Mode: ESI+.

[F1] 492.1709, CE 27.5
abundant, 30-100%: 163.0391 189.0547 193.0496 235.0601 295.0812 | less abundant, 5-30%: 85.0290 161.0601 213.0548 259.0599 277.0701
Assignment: C20H30NO13+; most likely C20H26O13 as [M+NH4]+. No structure assigned. (p = 0.98).

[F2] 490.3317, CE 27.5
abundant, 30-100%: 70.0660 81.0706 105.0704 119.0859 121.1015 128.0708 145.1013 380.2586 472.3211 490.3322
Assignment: Formula only (level 4): ion C32H44NO3+; adduct uncertain.

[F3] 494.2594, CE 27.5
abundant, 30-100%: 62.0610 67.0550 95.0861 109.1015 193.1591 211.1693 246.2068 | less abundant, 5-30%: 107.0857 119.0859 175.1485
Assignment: Composition C22H40NO11+; not identified further. (p = 0.97).

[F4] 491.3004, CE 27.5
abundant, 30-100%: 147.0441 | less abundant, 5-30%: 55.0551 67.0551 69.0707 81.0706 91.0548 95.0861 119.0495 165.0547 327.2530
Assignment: Composition C28H43O7+; not identified further. (p = 0.98).

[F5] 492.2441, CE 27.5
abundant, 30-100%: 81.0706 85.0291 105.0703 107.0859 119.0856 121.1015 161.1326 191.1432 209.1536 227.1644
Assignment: Composition C22H38NO11+; not identified further. (p = 0.99).

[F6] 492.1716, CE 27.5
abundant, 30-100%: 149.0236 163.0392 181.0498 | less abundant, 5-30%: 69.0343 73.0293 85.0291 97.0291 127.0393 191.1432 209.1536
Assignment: C20H30NO13+; most likely C20H26O13 as [M+NH4]+. No structure assigned. Class: Organooxygen compounds. (p = 0.96).
Possible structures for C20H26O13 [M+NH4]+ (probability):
  COC(=O)c1ccccc1C(=O)OC1OC(COC2OCC(O)C(O)C2O)C(O)C(O)C1O (in silico): 14%
  not listed: 86%

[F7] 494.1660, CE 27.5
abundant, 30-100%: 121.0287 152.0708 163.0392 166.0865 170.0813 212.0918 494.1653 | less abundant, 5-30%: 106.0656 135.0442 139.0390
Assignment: Composition C23H28NO11+; not identified further. (p = 0.97).

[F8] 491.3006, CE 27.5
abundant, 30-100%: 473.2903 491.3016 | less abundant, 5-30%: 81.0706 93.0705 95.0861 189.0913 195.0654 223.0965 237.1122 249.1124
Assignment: Composition C28H43O7+; not identified further. (p = 0.93).

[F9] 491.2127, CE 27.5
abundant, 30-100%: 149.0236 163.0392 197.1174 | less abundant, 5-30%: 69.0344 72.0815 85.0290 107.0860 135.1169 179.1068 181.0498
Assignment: Ion formula probably C22H35O12+. (p = 0.83).

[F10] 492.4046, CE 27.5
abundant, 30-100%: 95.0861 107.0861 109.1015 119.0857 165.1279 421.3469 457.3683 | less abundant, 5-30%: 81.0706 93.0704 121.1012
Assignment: C30H54NO4+; most likely C30H50O4 as [M+NH4]+. No structure assigned. (p = 0.99).

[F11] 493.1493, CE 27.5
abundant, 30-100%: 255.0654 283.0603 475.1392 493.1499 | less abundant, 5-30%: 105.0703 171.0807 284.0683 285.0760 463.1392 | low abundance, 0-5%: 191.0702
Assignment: Composition C27H25O9+; not identified further. (p = 1.00).

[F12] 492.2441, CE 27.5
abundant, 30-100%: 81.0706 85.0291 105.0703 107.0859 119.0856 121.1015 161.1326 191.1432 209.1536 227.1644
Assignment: Composition C22H38NO11+; not identified further. (p = 0.99).

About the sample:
Source given for the study: Pterocarpus macrocarpus
MS platform: Q Exactive
Study: Reference metabolome of Pterocarpus macrocarpus, several tissues, redundant spectra removed
